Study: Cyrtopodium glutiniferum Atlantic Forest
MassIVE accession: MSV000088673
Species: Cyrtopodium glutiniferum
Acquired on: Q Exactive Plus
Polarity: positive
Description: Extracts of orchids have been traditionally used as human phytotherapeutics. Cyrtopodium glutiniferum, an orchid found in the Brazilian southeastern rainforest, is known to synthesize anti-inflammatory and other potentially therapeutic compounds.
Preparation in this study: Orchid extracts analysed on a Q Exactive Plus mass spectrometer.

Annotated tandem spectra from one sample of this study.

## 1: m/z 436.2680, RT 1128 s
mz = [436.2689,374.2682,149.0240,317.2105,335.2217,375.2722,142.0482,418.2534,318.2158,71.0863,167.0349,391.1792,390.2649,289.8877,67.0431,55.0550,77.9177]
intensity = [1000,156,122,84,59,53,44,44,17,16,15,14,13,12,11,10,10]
annotation = ["C22H39NNaO6+ (precursor)","C21H37NNaO3+ (CH2O3 lost)","C8H5O3+","C18H30NaO3+","C18H32NaO4+","","C4H9NNaO3+","","","C5H11+","C8H7O4+","","","","","C4H7+",""]
Annotation: Ion C22H39NNaO6+, likely [M+Na]+ of C22H39NO6; structure open. Confidence 0.97.

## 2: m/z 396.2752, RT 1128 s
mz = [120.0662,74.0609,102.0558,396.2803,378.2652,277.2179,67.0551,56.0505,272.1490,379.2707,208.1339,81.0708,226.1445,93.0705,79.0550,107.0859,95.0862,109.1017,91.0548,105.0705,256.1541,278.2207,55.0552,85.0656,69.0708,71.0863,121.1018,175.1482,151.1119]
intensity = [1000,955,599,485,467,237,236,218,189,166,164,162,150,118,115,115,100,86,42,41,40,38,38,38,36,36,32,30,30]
annotation = ["C4H10NO3+","C3H8NO+","C4H8NO2+","C22H38NO5+ (precursor)","C22H36NO4+ (H2O lost)","C18H29O2+","C5H7+","C3H6N+","","","C12H18NO2+","C6H9+","","C7H9+","C6H7+","C8H11+","C7H11+","C8H13+","C7H7+","C8H9+","","","C4H7+","C5H9O+","C5H9+","","C9H13+","C13H19+","C10H15O+"]
Annotation: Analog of FA 18:3 amide of threonine; mass difference +15.9949, +O. Likely C22H37NO5, observed as [M+H]+. The link is tentative.

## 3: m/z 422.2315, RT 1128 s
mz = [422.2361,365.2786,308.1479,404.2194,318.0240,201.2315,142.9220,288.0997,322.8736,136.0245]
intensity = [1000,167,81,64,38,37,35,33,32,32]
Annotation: No confident match or formula.

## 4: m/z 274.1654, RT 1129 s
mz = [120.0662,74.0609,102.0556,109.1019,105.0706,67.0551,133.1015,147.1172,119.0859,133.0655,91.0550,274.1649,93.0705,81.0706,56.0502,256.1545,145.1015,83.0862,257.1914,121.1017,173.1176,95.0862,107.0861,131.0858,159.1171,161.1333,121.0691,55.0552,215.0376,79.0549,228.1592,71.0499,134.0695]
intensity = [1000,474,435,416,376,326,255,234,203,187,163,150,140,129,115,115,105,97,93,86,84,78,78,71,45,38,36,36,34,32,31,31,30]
annotation = ["C4H10NO3+","C3H8NO+","C4H8NO2+","C8H13+","C8H9+","C5H7+","C10H13+","C11H15+","C9H11+","C9H9O+","C7H7+","C13H24NO5+ (precursor)","C7H9+","C6H9+","C3H6N+","","C11H13+","C6H11+","","C9H13+","C9H17O3+","C7H11+","C8H11+","C10H11+","C12H15+","","","","","","","",""]
Annotation: Ion C13H24NO5+, likely [M+H]+ of C13H23NO5; structure open. Likely class: Carboxylic acids and derivatives. Confidence 0.99.

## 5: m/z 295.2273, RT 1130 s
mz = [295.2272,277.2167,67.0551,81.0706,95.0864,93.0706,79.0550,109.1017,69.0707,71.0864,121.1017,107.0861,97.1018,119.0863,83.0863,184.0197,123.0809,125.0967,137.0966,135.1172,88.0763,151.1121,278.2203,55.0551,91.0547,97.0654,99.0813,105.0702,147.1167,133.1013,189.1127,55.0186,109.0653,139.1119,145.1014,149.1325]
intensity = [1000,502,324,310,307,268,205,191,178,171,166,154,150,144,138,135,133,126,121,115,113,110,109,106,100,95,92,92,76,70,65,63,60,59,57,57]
annotation = ["C18H31O3+ (precursor)","C18H29O2+ (H2O lost)","C5H7+","C6H9+","C7H11+","C7H9+","C6H7+","C8H13+","C5H9+","C5H11+","C9H13+","C8H11+","C7H13+","C9H11+","C6H11+","","C8H11O+","C8H13O+","C9H13O+","C10H15+","","C10H15O+","","C4H7+","C7H7+","C6H9O+","C6H11O+","C8H9+","C11H15+","C10H13+","","C3H3O+","C7H9O+","C9H15O+","C11H13+","C11H17+"]
Annotation: The ion is C18H31O3+. Confidence 1.00.

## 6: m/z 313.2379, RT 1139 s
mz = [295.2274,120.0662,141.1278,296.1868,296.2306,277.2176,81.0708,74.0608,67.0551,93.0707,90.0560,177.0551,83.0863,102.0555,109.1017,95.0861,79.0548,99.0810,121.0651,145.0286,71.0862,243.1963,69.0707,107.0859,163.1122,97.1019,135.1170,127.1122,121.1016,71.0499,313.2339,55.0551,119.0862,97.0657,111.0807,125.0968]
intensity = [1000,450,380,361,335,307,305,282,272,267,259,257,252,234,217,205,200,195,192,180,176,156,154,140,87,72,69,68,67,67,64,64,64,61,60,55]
annotation = ["C18H31O3+ (H2O lost)","","C9H17O+","","","C18H29O2+ (2 H2O lost)","C6H9+","","C5H7+","C7H9+","","","C6H11+","","C8H13+","C7H11+","C6H7+","C6H11O+","C8H9O+","","C5H11+","C14H27O3+ (C4H6O lost)","C5H9+","C8H11+","C11H15O+","C7H13+","C10H15+","C8H15O+","C9H13+","C4H7O+","","C4H7+","C9H11+","C6H9O+","C7H11O+","C8H13O+"]
Annotation: The ion is C18H33O4+. Confidence 0.99.

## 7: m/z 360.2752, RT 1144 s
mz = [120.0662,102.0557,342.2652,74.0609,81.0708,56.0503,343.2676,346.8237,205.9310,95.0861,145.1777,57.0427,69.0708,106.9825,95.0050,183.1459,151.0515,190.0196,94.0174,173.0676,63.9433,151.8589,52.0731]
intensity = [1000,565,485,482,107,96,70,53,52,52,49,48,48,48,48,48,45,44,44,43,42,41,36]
annotation = ["C4H10NO3+","C4H8NO2+","C19H36NO4+ (H2O lost)","C3H8NO+","C6H9+","C3H6N+","","","","C7H11+","","","C5H9+","","","","","","","","","",""]
Annotation: Ion C19H38NO5+, likely [M+H]+ of C19H37NO5; structure open. Confidence 0.97.

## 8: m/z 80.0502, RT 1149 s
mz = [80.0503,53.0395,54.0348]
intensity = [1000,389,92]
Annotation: No confident match or formula.

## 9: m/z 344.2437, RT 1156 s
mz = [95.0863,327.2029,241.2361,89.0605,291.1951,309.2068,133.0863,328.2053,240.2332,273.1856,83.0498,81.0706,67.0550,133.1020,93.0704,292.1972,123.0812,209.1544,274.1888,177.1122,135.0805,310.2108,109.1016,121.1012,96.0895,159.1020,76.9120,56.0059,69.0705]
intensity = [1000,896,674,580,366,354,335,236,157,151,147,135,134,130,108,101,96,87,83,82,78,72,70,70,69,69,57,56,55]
annotation = ["C7H11+","","","","","C18H29O4+ (H2O + NH3 lost)","","","C15H30NO+","C18H25O2+ (H9NO3 lost)","C5H7O+","C6H9+","C5H7+","C10H13+","C7H9+","","C8H11O+","C13H21O2+","","","C9H11O+","","C8H13+","C9H13+","","C8H15O3+","","","C5H9+"]
Annotation: Ion C18H34NO5+, likely [M+NH4]+ of C18H30O5; structure open. Confidence 0.97.

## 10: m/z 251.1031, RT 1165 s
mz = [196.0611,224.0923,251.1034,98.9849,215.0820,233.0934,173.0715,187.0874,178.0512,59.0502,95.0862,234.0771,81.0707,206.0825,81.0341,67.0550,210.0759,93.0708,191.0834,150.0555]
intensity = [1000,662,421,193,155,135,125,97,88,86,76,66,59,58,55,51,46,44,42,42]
annotation = ["C9H10NO4+ (C3H5N lost)","C11H14NO4+ (HCN lost)","C12H15N2O4+ (precursor)","","C12H11N2O2+ (2 H2O lost)","C12H13N2O3+ (H2O lost)","C10H9N2O+ (C2H6O3 lost)","C11H11N2O+ (CH2O2 + H2O lost)","C9H8NO3+ (C3H7NO lost)","C3H7O+","C7H11+","C12H12NO4+ (NH3 lost)","C6H9+","C11H12NO3+ (CH3NO lost)","C5H5O+","C5H7+","","C7H9+","C10H11N2O2+ (C2H4O2 lost)","C8H8NO2+"]
Annotation: The ion is C12H15N2O4+. Confidence 0.97.

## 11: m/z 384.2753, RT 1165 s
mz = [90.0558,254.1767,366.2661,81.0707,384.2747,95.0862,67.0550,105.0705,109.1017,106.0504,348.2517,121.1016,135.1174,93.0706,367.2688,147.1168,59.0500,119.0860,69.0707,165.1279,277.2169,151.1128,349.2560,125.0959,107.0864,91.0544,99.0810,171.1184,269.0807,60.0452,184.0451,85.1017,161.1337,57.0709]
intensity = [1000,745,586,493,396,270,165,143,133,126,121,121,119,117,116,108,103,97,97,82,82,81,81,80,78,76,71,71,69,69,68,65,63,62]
annotation = ["C3H8NO2+","C14H24NO3+","C21H36NO4+ (H2O lost)","C6H9+","C21H38NO5+ (precursor)","C7H11+","C5H7+","C8H9+","C8H13+","C3H8NO3+","","C9H13+","C10H15+","C7H9+","","C11H15+","C3H7O+","C9H11+","C5H9+","C11H17O+","C18H29O2+","C10H15O+","","C8H13O+","C8H11+","C7H7+","C6H11O+","C13H15+","","C2H6NO+","","C6H13+","C12H17+","C4H9+"]
Annotation: Ion C21H38NO5+, likely [M+H]+ of C21H37NO5; structure open. Confidence 0.82.

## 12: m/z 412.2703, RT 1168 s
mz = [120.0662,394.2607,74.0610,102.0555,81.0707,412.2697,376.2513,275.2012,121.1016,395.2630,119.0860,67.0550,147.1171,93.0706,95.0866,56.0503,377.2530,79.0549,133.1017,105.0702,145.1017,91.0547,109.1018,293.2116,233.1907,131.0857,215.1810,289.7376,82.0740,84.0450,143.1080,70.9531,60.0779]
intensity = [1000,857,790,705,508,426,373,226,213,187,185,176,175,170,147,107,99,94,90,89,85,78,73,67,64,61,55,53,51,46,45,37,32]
annotation = ["C4H10NO3+","C22H36NO5+ (H2O lost)","C3H8NO+","C4H8NO2+","C6H9+","C22H38NO6+ (precursor)","C22H34NO4+ (2 H2O lost)","C18H27O2+","C9H13+","","C9H11+","C5H7+","C11H15+","C7H9+","C7H11+","C3H6N+","","C6H7+","C10H13+","C8H9+","C11H13+","C7H7+","C8H13+","","C16H25O+","C10H11+","C16H23+","","","C4H6NO+","C8H15O2+","",""]
Annotation: The ion is C22H38NO6+. Confidence 0.98.

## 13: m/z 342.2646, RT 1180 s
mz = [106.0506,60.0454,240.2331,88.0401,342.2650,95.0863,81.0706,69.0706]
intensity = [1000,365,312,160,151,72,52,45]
annotation = ["C3H8NO3+","C2H6NO+","C15H30NO+","C3H6NO2+","C19H36NO4+ (precursor)","C7H11+","C6H9+","C5H9+"]
Annotation: The ion is C19H36NO4+. Likely class: Carboxylic acids and derivatives. Confidence 1.00.

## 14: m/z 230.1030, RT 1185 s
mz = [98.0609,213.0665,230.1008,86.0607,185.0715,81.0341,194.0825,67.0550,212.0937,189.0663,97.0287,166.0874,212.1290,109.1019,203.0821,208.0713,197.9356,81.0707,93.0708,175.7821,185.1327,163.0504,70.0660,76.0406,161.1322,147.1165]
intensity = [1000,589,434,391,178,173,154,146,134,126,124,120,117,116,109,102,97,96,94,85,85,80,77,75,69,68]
annotation = ["C5H8NO+","","C10H16NO5+ (precursor)","C4H8NO+","","C5H5O+","C10H12NO3+ (2 H2O lost)","C5H7+","C10H14NO4+ (H2O lost)","","C5H5O2+","C9H12NO2+ (CH2O2 + H2O lost)","","C8H13+","","","","C6H9+","C7H9+","","","","C4H8N+","C2H6NO2+","",""]
Annotation: The ion is C10H16NO5+. Confidence 0.99.

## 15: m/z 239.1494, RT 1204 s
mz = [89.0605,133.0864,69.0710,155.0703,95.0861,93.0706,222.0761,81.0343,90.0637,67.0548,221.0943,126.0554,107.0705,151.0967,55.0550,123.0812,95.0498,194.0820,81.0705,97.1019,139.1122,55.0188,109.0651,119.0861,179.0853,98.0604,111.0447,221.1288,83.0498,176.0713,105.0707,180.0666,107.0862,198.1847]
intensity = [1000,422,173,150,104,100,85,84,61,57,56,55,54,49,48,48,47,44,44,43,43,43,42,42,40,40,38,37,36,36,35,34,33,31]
annotation = ["C4H9O2+","C6H13O3+","C5H9+","C8H11O3+ (C2H12O3 lost)","C7H11+","C7H9+","","C5H5O+","","C5H7+","","","C4H11O3+","C6H15O4+ (C4H8O2 lost)","C4H7+","C8H11O+","C6H7O+","","C6H9+","C7H13+","C9H15O+","C3H3O+","C7H9O+","C9H11+","","","","","","","","","",""]
Annotation: Ion C10H23O6+, likely [M+H]+ of C10H22O6; structure open. Confidence 1.00.
Candidates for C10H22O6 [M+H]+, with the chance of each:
- pentaethylene glycol, OCCOCCOCCOCCOCCO, p=0.25
- 2-[1-[1-[1-(2-hydroxyethoxy)ethoxy]ethoxy]ethoxy]ethanol, CC(OCCO)OC(C)OC(C)OCCO, p=0.03
- none of these, p=0.72

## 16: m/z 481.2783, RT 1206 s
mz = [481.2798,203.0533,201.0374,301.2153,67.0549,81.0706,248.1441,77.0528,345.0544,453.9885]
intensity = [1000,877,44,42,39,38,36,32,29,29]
annotation = ["C24H42NaO8+ (precursor)","C6H12NaO6+","C6H10NaO6+","C18H30NaO2+","C5H7+","C6H9+","","","",""]
Annotation: Ion C24H42NaO8+, likely [M+Na]+ of C24H42O8; structure open. Confidence 0.93.

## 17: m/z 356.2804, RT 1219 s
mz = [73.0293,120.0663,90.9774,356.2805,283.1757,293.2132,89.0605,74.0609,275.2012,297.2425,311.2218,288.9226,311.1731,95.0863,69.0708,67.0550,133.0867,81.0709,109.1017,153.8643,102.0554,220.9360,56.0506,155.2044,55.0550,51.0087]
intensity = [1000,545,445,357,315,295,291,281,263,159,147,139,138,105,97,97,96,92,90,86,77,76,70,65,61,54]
annotation = ["C3H5O2+","C4H10NO3+","","C20H38NO4+ (precursor)","","C18H29O3+ (C2H9NO lost)","","C3H8NO+","C18H27O2+ (C2H11NO2 lost)","","","","","C7H11+","C5H9+","C5H7+","","C6H9+","C8H13+","","C4H8NO2+","","C3H6N+","","C4H7+","H3O3+"]
Annotation: The ion is C20H38NO4+. Confidence 0.91.

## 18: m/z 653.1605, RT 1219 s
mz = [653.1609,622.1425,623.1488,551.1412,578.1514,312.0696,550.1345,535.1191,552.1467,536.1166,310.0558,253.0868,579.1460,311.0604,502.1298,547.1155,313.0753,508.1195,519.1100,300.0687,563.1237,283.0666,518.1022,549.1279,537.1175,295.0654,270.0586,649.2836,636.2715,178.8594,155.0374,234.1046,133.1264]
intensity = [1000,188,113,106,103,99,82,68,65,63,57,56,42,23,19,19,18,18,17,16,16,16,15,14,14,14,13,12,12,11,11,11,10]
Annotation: Unknown.
